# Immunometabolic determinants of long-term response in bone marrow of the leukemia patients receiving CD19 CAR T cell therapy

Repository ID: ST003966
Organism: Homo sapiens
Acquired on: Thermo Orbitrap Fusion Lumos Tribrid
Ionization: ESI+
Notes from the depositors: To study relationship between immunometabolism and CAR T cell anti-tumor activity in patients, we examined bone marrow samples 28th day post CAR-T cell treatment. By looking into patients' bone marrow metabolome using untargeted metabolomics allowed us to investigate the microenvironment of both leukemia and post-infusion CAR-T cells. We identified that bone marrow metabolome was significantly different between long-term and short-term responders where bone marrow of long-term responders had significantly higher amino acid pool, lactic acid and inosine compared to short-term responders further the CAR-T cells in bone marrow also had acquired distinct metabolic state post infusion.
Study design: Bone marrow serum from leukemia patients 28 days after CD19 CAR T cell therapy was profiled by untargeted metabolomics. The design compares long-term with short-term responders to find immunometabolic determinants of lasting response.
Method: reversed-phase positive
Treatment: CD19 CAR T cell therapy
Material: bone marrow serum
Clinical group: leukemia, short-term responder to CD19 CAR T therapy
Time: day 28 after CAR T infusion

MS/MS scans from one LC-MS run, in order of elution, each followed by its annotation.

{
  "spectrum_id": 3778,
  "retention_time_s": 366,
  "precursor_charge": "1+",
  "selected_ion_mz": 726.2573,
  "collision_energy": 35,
  "peak_list": [[88.0390, 36, "C3H6NO2+"], [102.0546, 52, "C4H8NO2+"], [120.0804, 54, "C8H10N+"], [166.0858, 39, "C9H12NO2+"], [185.0553, 100, "C7H9N2O4+"], [187.0708, 91, "C7H11N2O4+"], [242.0768, 82, "C9H12N3O5+"], [244.0924, 34, "C9H14N3O5+"], [389.1296, 60, "C14H21N4O9+"], [561.1769, 36, "C20H29N6O13+"]]
}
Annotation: Likely formula C29H39N7O15 ([M+H]+, ion C29H40N7O15+).

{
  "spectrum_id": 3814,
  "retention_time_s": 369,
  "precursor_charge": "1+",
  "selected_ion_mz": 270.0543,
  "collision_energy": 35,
  "peak_list": [[65.0383, 13, "C5H5+"], [92.0491, 100, "C6H6N+"], [93.0569, 28, "C6H7N+•"], [108.0440, 93, "C6H6NO+"], [110.0596, 15, "C6H8NO+"], [115.0498, 17, "C4H7N2O2+"], [147.0787, 10, "C8H9N3+•"], [156.0109, 61, "C6H6NO2S+"], [160.0864, 8, "C9H10N3+"], [270.0538, 6, "C10H12N3O4S+ (precursor)"]]
}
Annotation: Likely formula C10H11N3O4S ([M+H]+, ion C10H12N3O4S+).
Candidates for C10H11N3O4S [M+H]+, with the chance of each: 5-Hydroxysulfamethoxazole, Nc1ccc(S(=O)(=O)Nc2cc(CO)on2)cc1 54% | none of these 46%

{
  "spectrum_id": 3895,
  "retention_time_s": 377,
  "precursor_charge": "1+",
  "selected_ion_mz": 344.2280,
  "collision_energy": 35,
  "peak_list": [[89.0594, 100, "C4H9O2+"], [133.0855, 56, "C6H13O3+"], [177.1116, 10, "C8H17O4+"], [235.0299, 7], [245.0141, 6], [263.0248, 10], [275.0249, 3], [293.0357, 22], [321.0303, 17], [327.2005, 9, "C14H31O8+ (NH3 lost)"]]
}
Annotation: [M+NH4]+ of C14H30O8: heptaethylene glycol, OCCOCCOCCOCCOCCOCCOCCO, or an isomer much like it.
Candidates for C14H30O8 [M+NH4]+, with the chance of each: heptaethylene glycol, OCCOCCOCCOCCOCCOCCOCCO 49% | none of these 51%

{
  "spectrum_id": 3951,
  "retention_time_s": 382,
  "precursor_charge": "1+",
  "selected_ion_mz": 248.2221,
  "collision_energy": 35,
  "peak_list": [[44.0493, 2], [57.0696, 14, "C4H9+"], [69.0696, 4, "C5H9+"], [70.0648, 10, "C4H8N+"], [88.0753, 22, "C4H10NO+"], [105.0332, 2], [106.0859, 100, "C4H12NO2+"], [248.2219, 1, "C13H30NO3+ (precursor)"]]
}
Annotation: Ion formula C13H30NO3+; adduct and structure open.

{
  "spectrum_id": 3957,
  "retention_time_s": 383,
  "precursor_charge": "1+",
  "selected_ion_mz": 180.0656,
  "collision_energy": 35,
  "peak_list": [[56.9646, 6], [77.0383, 13, "C6H5+"], [95.0488, 25, "C6H7O+ (C3H3NO2 lost)"], [105.0331, 100, "C7H5O+ (C2H5NO2 lost)"]]
}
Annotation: Ion formula C9H10NO3+; adduct and structure open. Likely class: Benzene and substituted derivatives.

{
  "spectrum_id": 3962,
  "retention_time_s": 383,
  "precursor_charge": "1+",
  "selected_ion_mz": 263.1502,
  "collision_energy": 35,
  "peak_list": [[56.0494, 18, "C3H6N+"], [69.0698, 6, "C5H9+"], [92.0494, 12, "C6H6N+"], [93.0572, 41, "C6H7N+•"], [134.0712, 6, "C7H8N3+"], [135.0552, 10, "C7H7N2O+"], [177.0770, 100, "C8H9N4O+ (C5H10O lost)"], [189.0770, 5, "C9H9N4O+ (C4H10O lost)"], [245.1396, 18, "C13H17N4O+ (H2O lost)"], [263.1503, 5, "C13H19N4O2+ (precursor)"]]
}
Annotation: Likely formula C13H18N4O2 ([M+H]+, ion C13H19N4O2+).

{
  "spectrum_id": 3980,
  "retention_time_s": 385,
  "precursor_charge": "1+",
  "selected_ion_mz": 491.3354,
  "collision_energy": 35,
  "peak_list": [[257.1622, 100, "C14H22N2NaO+"], [258.1653, 1]]
}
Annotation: Likely formula C14H22N2O ([2M+Na]+, ion C28H44N4NaO2+). Another ion of the same compound would help confirm this.

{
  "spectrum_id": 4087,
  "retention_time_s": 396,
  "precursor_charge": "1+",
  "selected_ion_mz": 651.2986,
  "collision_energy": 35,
  "peak_list": [[84.0442, 10, "C4H6NO+"], [86.0961, 41, "C5H12N+"], [120.0804, 34, "C8H10N+"], [152.9099, 9], [175.0858, 10, "C10H11N2O+"], [223.0541, 8], [235.1073, 100, "C12H15N2O3+"], [263.1021, 52, "C13H15N2O4+"], [376.1854, 37, "C19H26N3O5+"], [447.2233, 24, "C22H31N4O6+"]]
}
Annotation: Likely formula C29H42N6O11 ([M+H]+, ion C29H43N6O11+). Likely class: Polypeptides.
Candidates for C29H42N6O11 [M+H]+, with the chance of each: CC(C)CC(NC(=O)C(Cc1ccccc1)NC(=O)C(N)CC(=O)O)C(=O)NC(C)C(=O)NC(CCC(=O)O)C(=O)NCC(=O)O (in silico) 14% | none of these 86%

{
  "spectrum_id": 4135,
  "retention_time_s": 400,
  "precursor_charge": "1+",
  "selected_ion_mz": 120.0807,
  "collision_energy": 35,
  "peak_list": [[42.0336, 5, "C2H4N+ (C6H6 lost)"], [65.0382, 4, "C5H5+ (C3H5N lost)"], [77.0382, 22, "C6H5+ (C2H5N lost)"], [91.0539, 31, "C7H7+ (CH3N lost)"], [93.0695, 16, "C7H9+ (HCN lost)"], [95.0487, 43], [97.0072, 5], [103.0538, 100, "C8H7+ (NH3 lost)"], [105.0443, 7], [120.0803, 92, "C8H10N+ (precursor)"]]
}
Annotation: Ion formula C8H10N+; adduct and structure open. May be an in-source fragment.

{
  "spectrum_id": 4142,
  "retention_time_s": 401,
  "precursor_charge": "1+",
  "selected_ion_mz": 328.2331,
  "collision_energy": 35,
  "peak_list": [[59.0489, 40, "C3H7O+"], [87.0439, 6, "C4H7O2+"], [89.0594, 100, "C4H9O2+"], [98.9838, 40], [100.8892, 3], [103.0750, 16, "C5H11O2+"], [133.0855, 33, "C6H13O3+"], [147.1012, 14, "C7H15O3+"], [177.1114, 5, "C8H17O4+"], [311.2058, 6, "C14H31O7+ (NH3 lost)"]]
}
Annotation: Likely formula C14H30O7 ([M+NH4]+, ion C14H34NO7+).
Candidates for C14H30O7 [M+NH4]+, with the chance of each: COCCOCCOCCOCCOCCOCCOC 35% | none of these 65%

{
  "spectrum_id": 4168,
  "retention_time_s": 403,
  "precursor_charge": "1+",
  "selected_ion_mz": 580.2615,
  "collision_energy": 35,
  "peak_list": [[84.0441, 10, "C4H6NO+"], [86.0961, 5, "C5H12N+"], [88.0389, 20, "C3H6NO2+"], [120.0804, 100, "C8H10N+"], [169.0602, 13, "C7H9N2O3+"], [235.1073, 13, "C12H15N2O3+"], [279.1698, 15, "C15H23N2O3+"], [284.0871, 20, "C11H14N3O6+"], [302.0980, 13, "C11H16N3O7+"], [403.1603, 7, "C19H23N4O6+"]]
}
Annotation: Likely formula C26H37N5O10 ([M+H]+, ion C26H38N5O10+).
Candidates for C26H37N5O10 [M+H]+, with the chance of each: CC(C)CC(NC(=O)C(Cc1ccccc1)NC(=O)C(CC(=O)O)NC(=O)CNC(=O)C(N)CCC(=O)O)C(=O)O (in silico) 6% | CCC(C)C(NC(=O)C(Cc1ccccc1)NC(=O)C(CC(=O)O)NC(=O)CNC(=O)C(N)CCC(=O)O)C(=O)O (in silico) 4% | none of these 90%

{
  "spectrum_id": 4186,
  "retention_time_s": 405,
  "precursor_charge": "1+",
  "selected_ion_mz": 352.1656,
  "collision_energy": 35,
  "peak_list": [[103.0539, 3, "C8H7+"], [120.0805, 100, "C8H10N+ phenylalanine immonium"], [121.0836, 2], [144.0806, 2], [146.0598, 11, "C9H8NO+"], [159.0914, 3, "C10H11N2+ tryptophan immonium"], [175.0864, 3, "C10H11N2O+"], [188.0704, 36, "C11H10NO2+"], [205.0969, 18, "C11H13N2O2+"], [352.1656, 2, "C20H22N3O3+ (precursor)"]]
}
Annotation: Level 2: H-phe-trp-oh | C20H21N3O3 | [M+H]+ | NC(Cc1ccccc1)C(=O)NC(Cc1c[nH]c2ccccc12)C(=O)O Isomers are not excluded.

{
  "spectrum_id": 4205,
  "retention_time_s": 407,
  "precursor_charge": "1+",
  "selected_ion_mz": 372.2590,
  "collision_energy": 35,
  "peak_list": [[59.0489, 27, "C3H7O+"], [87.0437, 8, "C4H7O2+"], [89.0594, 100, "C4H9O2+"], [101.0594, 5, "C5H9O2+"], [103.0750, 9, "C5H11O2+"], [133.0855, 61, "C6H13O3+"], [147.1012, 11, "C7H15O3+"], [177.1116, 12, "C8H17O4+"], [191.1273, 6, "C9H19O4+"], [355.2311, 5, "C16H35O8+ (NH3 lost)"]]
}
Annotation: Likely formula C16H34O8 ([M+NH4]+, ion C16H38NO8+). Likely class: Organooxygen compounds.
Candidates for C16H34O8 [M+NH4]+, with the chance of each: COCCOCCOCCOCCOCCOCCOCCOC 8% | CC(O)COC(C)COCCOCCOCCOCCOCCO (in silico) 6% | OCCCOCCOCCOCCOCCOCCOCCCO 4% | none of these 82%

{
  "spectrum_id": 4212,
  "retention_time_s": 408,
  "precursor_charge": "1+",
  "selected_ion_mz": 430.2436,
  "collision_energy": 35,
  "peak_list": [[81.0696, 13, "C6H9+"], [84.0805, 10, "C5H10N+"], [99.0438, 12, "C5H7O2+"], [102.0910, 12, "C5H12NO+"], [115.0386, 19, "C5H7O3+"], [123.1164, 30, "C9H15+"], [159.0648, 38, "C7H11O4+"], [176.0912, 4, "C7H14NO4+"], [216.1226, 100, "C10H18NO4+"], [430.2429, 13, "C21H36NO8+ (precursor)"]]
}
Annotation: Ion formula C21H36NO8+; adduct and structure open.

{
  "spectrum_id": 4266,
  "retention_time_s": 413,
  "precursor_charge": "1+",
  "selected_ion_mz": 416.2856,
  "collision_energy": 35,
  "peak_list": [[59.0489, 20, "C3H7O+"], [87.0438, 10, "C4H7O2+"], [89.0594, 100, "C4H9O2+"], [101.0594, 3], [103.0750, 7, "C5H11O2+"], [133.0856, 58, "C6H13O3+"], [147.1012, 9, "C7H15O3+"], [177.1117, 11, "C8H17O4+"], [191.1274, 7, "C9H19O4+"], [399.2584, 5, "C18H39O9+ (NH3 lost)"]]
}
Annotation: Likely formula C18H38O9 ([M+NH4]+, ion C18H42NO9+).
Candidates for C18H38O9 [M+NH4]+, with the chance of each: CC(O)COC(C)COCCOCCOCCOCCOCCOCCO (in silico) 13% | COCCOCCOCCOCCOCCOCCOCCOCCCO 5% | COCCOCCOCCOCCOCCOCCOCCOCCOC 5% | CC(CO)OCC(C)OCCOCCOCCOCCOCCOCCO (in silico) 3% | none of these 74%

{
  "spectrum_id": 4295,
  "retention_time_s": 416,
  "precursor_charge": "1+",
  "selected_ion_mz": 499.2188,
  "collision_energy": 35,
  "peak_list": [[84.0442, 4], [120.0804, 100, "C8H10N+"], [141.0655, 3], [166.0858, 16, "C9H12NO2+"], [169.0604, 6, "C7H9N2O3+"], [177.1022, 3], [187.0710, 9, "C7H11N2O4+"], [288.1336, 3], [313.1543, 8, "C18H21N2O3+"], [334.1396, 4]]
}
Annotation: Likely formula C25H30N4O7 ([M+H]+, ion C25H31N4O7+). Likely class: Polypeptides.
Candidates for C25H30N4O7 [M+H]+, with the chance of each: NC(CCC(=O)O)C(=O)NCC(=O)NC(Cc1ccccc1)C(=O)NC(Cc1ccccc1)C(=O)O (in silico) 21% | none of these 79%

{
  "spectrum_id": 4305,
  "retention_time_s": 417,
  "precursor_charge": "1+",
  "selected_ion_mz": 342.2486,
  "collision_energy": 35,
  "peak_list": [[59.0489, 100, "C3H7O+"], [87.0438, 5, "C4H7O2+"], [89.0594, 70, "C4H9O2+"], [101.0593, 11, "C5H9O2+"], [103.0750, 36, "C5H11O2+"], [133.0855, 14, "C6H13O3+"], [147.1012, 35, "C7H15O3+"], [161.8736, 4], [209.1384, 4], [325.2221, 6, "C15H33O7+ (NH3 lost)"]]
}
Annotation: Likely formula C15H32O7 ([M+NH4]+, ion C15H36NO7+).
Candidates for C15H32O7 [M+NH4]+, with the chance of each: CCOCCOCCOCCOCCOCCOCCOC 11% | COCCOCCCOCCOCCOCCOCCOC (in silico) 8% | OCCCOCCCOCCCOCCOCCOCCO (in silico) 3% | none of these 78%

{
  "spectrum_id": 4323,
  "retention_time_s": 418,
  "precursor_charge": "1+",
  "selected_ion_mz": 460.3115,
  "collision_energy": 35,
  "peak_list": [[59.0489, 16, "C3H7O+"], [87.0437, 9, "C4H7O2+"], [89.0594, 100, "C4H9O2+"], [101.0594, 3], [103.0750, 8, "C5H11O2+"], [133.0855, 62, "C6H13O3+"], [147.1012, 11, "C7H15O3+"], [177.1118, 13, "C8H17O4+"], [191.1274, 6, "C9H19O4+"], [443.2850, 5, "C20H43O10+ (NH3 lost)"]]
}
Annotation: Likely formula C20H42O10 ([M+NH4]+, ion C20H46NO10+).
Candidates for C20H42O10 [M+NH4]+, with the chance of each: CC(O)COC(C)COCCOCCOCCOCCOCCOCCOCCO (in silico) 9% | CC(CO)OCC(C)OCCOCCOCCOCCOCCOCCOCCO (in silico) 6% | none of these 85%

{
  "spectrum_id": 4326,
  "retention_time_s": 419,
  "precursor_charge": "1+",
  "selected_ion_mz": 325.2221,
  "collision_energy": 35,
  "peak_list": [[59.0489, 100, "C3H7O+"], [63.0152, 7], [87.0437, 10, "C4H7O2+"], [89.0594, 85, "C4H9O2+"], [103.0750, 23, "C5H11O2+"], [119.0738, 5], [133.0855, 29, "C6H13O3+"], [147.1012, 14, "C7H15O3+"], [267.9561, 7], [307.3321, 6]]
}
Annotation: Likely formula C15H32O7 ([M+H]+, ion C15H33O7+).
Candidates for C15H32O7 [M+H]+, with the chance of each: OCCCOCCCOCCCOCCOCCOCCO (in silico) 6% | CCOCCOCCOCCOCCOCCOCCOC 5% | COCCOCCCOCCOCCOCCOCCOC (in silico) 3% | none of these 86%

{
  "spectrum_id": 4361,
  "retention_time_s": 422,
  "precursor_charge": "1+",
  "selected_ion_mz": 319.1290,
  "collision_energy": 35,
  "peak_list": [[55.0177, 19, "C3H3O+"], [67.0539, 21, "C5H7+"], [213.1015, 39, "C13H13N2O+"], [226.0739, 38, "C13H10N2O2+•"], [229.0966, 24, "C13H13N2O2+ (C3H6O3 lost)"], [240.0888, 19, "C14H12N2O2+•"], [241.0966, 100, "C14H13N2O2+ (C2H6O3 lost)"], [256.0967, 31, "C15H14NO3+ (CH5NO2 lost)"], [283.1073, 58, "C16H15N2O3+ (2 H2O lost)"], [301.1182, 22, "C16H17N2O4+ (H2O lost)"]]
}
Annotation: Likely formula C16H18N2O5 ([M+H]+, ion C16H19N2O5+).
Candidates for C16H18N2O5 [M+H]+, with the chance of each: C=CC1=C(C)C(=O)NC1(O)C=C1NC(=O)C(CCC(=O)O)=C1C 19% | C=CC1=C(C)C(=O)NC1=CC1(O)NC(=O)C(CCC(=O)O)=C1C 8% | C=CC1=C(C)C(O)(C=C2NC(=O)C(CCC(=O)O)=C2C)NC1=O 6% | none of these 67%

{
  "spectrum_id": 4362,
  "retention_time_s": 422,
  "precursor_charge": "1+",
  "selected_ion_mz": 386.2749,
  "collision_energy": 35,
  "peak_list": [[59.0489, 74, "C3H7O+"], [87.0438, 8, "C4H7O2+"], [89.0594, 100, "C4H9O2+"], [101.0594, 11, "C5H9O2+"], [103.0750, 31, "C5H11O2+"], [133.0854, 27, "C6H13O3+"], [147.1012, 35, "C7H15O3+"], [191.1273, 9, "C9H19O4+"], [205.1427, 7, "C10H21O4+"], [369.2472, 5, "C17H37O8+ (NH3 lost)"]]
}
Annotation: Likely formula C17H36O8 ([M+NH4]+, ion C17H40NO8+).

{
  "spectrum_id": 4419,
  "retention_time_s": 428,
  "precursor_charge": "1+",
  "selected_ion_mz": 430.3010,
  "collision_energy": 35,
  "peak_list": [[59.0489, 41, "C3H7O+"], [87.0437, 10, "C4H7O2+"], [89.0594, 100, "C4H9O2+"], [101.0593, 6, "C5H9O2+"], [103.0750, 21, "C5H11O2+"], [133.0855, 49, "C6H13O3+"], [147.1011, 21, "C7H15O3+"], [177.1117, 6, "C8H17O4+"], [191.1274, 12, "C9H19O4+"], [413.2740, 6, "C19H41O9+ (NH3 lost)"]]
}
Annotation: Likely formula C19H40O9 ([M+NH4]+, ion C19H44NO9+).

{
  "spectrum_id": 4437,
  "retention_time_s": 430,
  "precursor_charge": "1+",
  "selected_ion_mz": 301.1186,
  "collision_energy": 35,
  "peak_list": [[198.0783, 19, "C12H10N2O+•"], [212.0939, 39, "C13H12N2O+•"], [213.1016, 40, "C13H13N2O+ (C3H4O3 lost)"], [226.0736, 19, "C13H10N2O2+•"], [227.1175, 42, "C14H15N2O+ (C2H2O3 lost)"], [240.0887, 25, "C14H12N2O2+•"], [241.0968, 72, "C14H13N2O2+ (C2H4O2 lost)"], [255.1122, 100, "C15H15N2O2+ (CH2O2 lost)"], [283.1071, 63, "C16H15N2O3+ (H2O lost)"], [301.1190, 18, "C16H17N2O4+ (precursor)"]]
}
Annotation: Likely formula C16H16N2O4 ([M+H]+, ion C16H17N2O4+).

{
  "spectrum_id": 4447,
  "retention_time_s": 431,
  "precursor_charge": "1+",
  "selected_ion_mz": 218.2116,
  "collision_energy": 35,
  "peak_list": [[43.0541, 34, "C3H7+"], [44.0493, 27], [57.0696, 67, "C4H9+"], [70.0648, 82], [88.0754, 100], [102.0910, 25], [106.0860, 50], [114.9712, 28], [194.9429, 40], [218.2111, 87, "C12H28NO2+ (precursor)"]]
}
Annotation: Ion formula C12H28NO2+; adduct and structure open.

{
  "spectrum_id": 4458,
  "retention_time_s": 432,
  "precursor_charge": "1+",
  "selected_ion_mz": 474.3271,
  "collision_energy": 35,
  "peak_list": [[59.0489, 29, "C3H7O+"], [87.0438, 8, "C4H7O2+"], [89.0594, 100, "C4H9O2+"], [101.0594, 7, "C5H9O2+"], [103.0750, 14, "C5H11O2+"], [133.0855, 51, "C6H13O3+"], [147.1012, 16, "C7H15O3+"], [177.1116, 7, "C8H17O4+"], [191.1274, 10, "C9H19O4+"], [457.2995, 4]]
}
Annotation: Likely formula C21H44O10 ([M+NH4]+, ion C21H48NO10+). Likely class: Organooxygen compounds.
Candidates for C21H44O10 [M+NH4]+, with the chance of each: CCOCCOCCOCCOCCOCCOCCOCCOCCOCCOC 12% | none of these 88%

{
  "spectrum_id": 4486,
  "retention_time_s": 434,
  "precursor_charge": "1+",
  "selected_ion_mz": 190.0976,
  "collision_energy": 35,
  "peak_list": [[43.0177, 4], [79.9486, 5], [80.0492, 15, "C5H6N+"], [80.9448, 8], [107.0601, 21, "C6H7N2+ (C4H5NO lost)"], [116.9659, 4], [146.0710, 9, "C8H8N3+ (C2H4O lost)"], [147.0789, 100, "C8H9N3+•"], [148.0867, 11, "C8H10N3+ (C2H2O lost)"], [190.0973, 42, "C10H12N3O+ (precursor)"]]
}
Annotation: Tentative composition C10H12N3O+.
Candidates for C10H11N3O [M+H]+, with the chance of each: 1-(6-amino-1H-benzimidazol-2-yl)propan-2-one, CC(=O)Cc1nc2ccc(N)cc2[nH]1 21% | none of these 79%

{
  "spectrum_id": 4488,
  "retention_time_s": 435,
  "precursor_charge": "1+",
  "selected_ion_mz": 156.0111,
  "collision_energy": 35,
  "peak_list": [[65.0383, 100, "C5H5+ (CHNO2S lost)"], [80.0491, 16, "C5H6N+ (CO2S lost)"], [92.0491, 75, "C6H6N+ (O2S lost)"], [108.0440, 35, "C6H6NO+ (OS lost)"], [110.0596, 14], [120.0552, 1]]
}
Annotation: Ion formula C6H6NO2S+; adduct and structure open. May be an in-source fragment.

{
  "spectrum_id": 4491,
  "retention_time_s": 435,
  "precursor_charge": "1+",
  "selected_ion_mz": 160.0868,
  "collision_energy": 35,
  "peak_list": [[53.0383, 2, "C4H5+"], [80.0492, 100, "C5H6N+ (C4H4N2 lost)"], [92.0492, 3, "C6H6N+ (C3H4N2 lost)"], [107.0601, 50, "C6H7N2+ (C3H3N lost)"], [116.0492, 2, "C8H6N+ (CH4N2 lost)"], [119.0601, 2], [133.0632, 2], [133.0758, 3, "C8H9N2+ (HCN lost)"], [143.0601, 6, "C9H7N2+ (NH3 lost)"], [160.0867, 84, "C9H10N3+ (precursor)"]]
}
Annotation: Level 3: related to the [M+H]+ ion of 6-Aminoindazole, Nc1ccc2c[nH]nc2c1, with +C2H2 (+26.0157 Da). So [M+H]+ of C9H9N3. Most simply C2H2 more (two carbons and a double bond), position undetermined. The scaffold is a hypothesis.

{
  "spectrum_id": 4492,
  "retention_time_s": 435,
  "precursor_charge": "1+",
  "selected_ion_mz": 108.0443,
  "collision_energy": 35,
  "peak_list": [[53.0384, 27, "C4H5+ (C2HNO lost)"], [54.0336, 1], [80.0492, 100, "C5H6N+ (CO lost)"], [108.0440, 41, "C6H6NO+ (precursor)"]]
}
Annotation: Ion formula C6H6NO+; adduct and structure open. May be an in-source fragment.

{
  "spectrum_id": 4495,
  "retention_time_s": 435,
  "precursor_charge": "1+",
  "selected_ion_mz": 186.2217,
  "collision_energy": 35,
  "peak_list": [[41.0384, 60, "C3H5+"], [42.0418, 24], [55.9341, 21], [57.0697, 100, "C4H9+"], [58.0730, 42], [74.0962, 41, "C4H12N+"], [80.0492, 42], [130.1588, 20, "C8H20N+ (C4H8 lost)"], [131.1621, 50], [160.0865, 15]]
}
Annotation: Ion formula C12H28N+; adduct and structure open.

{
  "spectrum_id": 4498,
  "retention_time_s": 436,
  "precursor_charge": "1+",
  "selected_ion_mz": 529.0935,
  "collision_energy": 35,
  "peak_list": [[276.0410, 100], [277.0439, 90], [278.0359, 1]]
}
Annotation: Likely formula C10H11N3O3S ([2M+Na]+, ion C20H22N6NaO6S2+). Another ion of the same compound would help confirm this.

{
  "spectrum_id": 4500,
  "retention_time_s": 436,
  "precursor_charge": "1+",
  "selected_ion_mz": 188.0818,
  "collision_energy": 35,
  "peak_list": [[57.0697, 11], [66.9019, 9], [80.0492, 100, "C5H6N+"], [89.1231, 7], [107.0600, 46, "C6H7N2+ (C4H3NO lost)"], [112.1284, 8], [158.8141, 9], [160.0864, 43, "C9H10N3+ (CO lost)"]]
}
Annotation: Ion formula C10H10N3O+; adduct and structure open.

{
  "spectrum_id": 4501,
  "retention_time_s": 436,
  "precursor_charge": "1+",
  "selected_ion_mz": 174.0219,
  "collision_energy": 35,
  "peak_list": [[65.0384, 8, "C5H5+"], [66.0461, 3], [80.0493, 2], [92.0492, 10, "C6H6N+ (H2O3S lost)"], [93.0570, 100, "C6H7N+•"], [108.0440, 4, "C6H6NO+ (H2O2S lost)"], [110.0598, 2], [119.0601, 2], [146.0711, 2], [174.0214, 15, "C6H8NO3S+ (precursor)"]]
}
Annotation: Likely formula C6H7NO3S ([M+H]+, ion C6H8NO3S+).
Candidates for C6H7NO3S [M+H]+, with the chance of each: Metanilic acid, Nc1cccc(S(=O)(=O)O)c1 29% | Sulfanilic acid, Nc1ccc(S(=O)(=O)O)cc1 10% | none of these 61%

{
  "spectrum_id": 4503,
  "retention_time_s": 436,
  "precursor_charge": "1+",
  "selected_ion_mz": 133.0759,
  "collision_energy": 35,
  "peak_list": [[42.0337, 34, "C2H4N+ (C6H5N lost)"], [45.0333, 11], [65.0383, 100, "C5H5+ (C3H4N2 lost)"], [89.0017, 16], [92.0491, 69, "C6H6N+ (C2H3N lost)"], [98.0070, 50], [110.0597, 35], [117.9592, 26], [118.9670, 11], [133.0756, 29, "C8H9N2+ (precursor)"]]
}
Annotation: Ion formula C8H9N2+; adduct and structure open.

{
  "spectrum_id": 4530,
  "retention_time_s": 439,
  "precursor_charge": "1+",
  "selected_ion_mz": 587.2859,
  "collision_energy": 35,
  "peak_list": [[164.0701, 7, "C9H10NO2+"], [180.1022, 2], [225.7723, 2], [283.1442, 2], [297.1230, 2], [343.1647, 100, "C19H23N2O4+"], [464.2175, 6, "C26H30N3O5+"], [465.2243, 4], [562.2434, 2], [587.2855, 7, "C33H39N4O6+ (precursor)"]]
}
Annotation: Likely formula C33H38N4O6 ([M+H]+, ion C33H39N4O6+).
Candidates for C33H38N4O6 [M+H]+, with the chance of each: C=CC1=C(C)C(Cc2[nH]c(C=C3N=C(CC4NC(=O)C(C)=C4C=C)C(C)=C3CCC(=O)O)c(CCC(=O)O)c2C)NC1=O (in silico) 13% | none of these 87%

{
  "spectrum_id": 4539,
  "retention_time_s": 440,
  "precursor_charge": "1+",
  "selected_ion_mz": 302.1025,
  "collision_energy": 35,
  "peak_list": [[134.0598, 17, "C8H8NO+"], [136.0753, 13, "C8H10NO+"], [162.0545, 100, "C9H8NO2+"], [200.1066, 21, "C13H14NO+"], [214.0856, 19, "C13H12NO2+ (C3H4O3 lost)"], [228.1013, 25, "C14H14NO2+ (C2H2O3 lost)"], [256.0963, 85, "C15H14NO3+ (CH2O2 lost)"], [256.1141, 12], [284.0914, 16, "C16H14NO4+ (H2O lost)"], [302.1022, 41, "C16H16NO5+ (precursor)"]]
}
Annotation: Likely formula C16H15NO5 ([M+H]+, ion C16H16NO5+).

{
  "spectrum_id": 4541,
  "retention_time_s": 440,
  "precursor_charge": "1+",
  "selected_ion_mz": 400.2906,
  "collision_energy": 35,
  "peak_list": [[59.0489, 100, "C3H7O+"], [89.0594, 65, "C4H9O2+"], [101.0594, 11, "C5H9O2+"], [103.0750, 50, "C5H11O2+"], [133.0855, 18, "C6H13O3+"], [147.1012, 36, "C7H15O3+"], [161.1169, 12, "C8H17O3+"], [191.1274, 6, "C9H19O4+"], [205.1431, 8, "C10H21O4+"], [383.2632, 6, "C18H39O8+ (NH3 lost)"]]
}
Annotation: Likely formula C18H38O8 ([M+NH4]+, ion C18H42NO8+).

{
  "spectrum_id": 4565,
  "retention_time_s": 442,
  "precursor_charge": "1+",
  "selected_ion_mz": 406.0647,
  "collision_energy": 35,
  "peak_list": [[138.0546, 7, "C7H8NO2+"], [146.0573, 3, "C7H9NNaO+"], [175.0600, 12], [190.0470, 8], [192.0627, 100], [222.0192, 99], [223.0267, 4], [253.9927, 45, "C8H5F2N2NaO2S+•"], [388.0537, 6, "C16H13F2N3NaO3S+ (H2O lost)"], [406.0638, 30, "C16H15F2N3NaO4S+ (precursor)"]]
}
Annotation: Putatively Pantoprazole (C16H15F2N3O4S, [M+Na]+): COc1ccnc(CS(=O)c2nc3ccc(OC(F)F)cc3[nH]2)c1OC
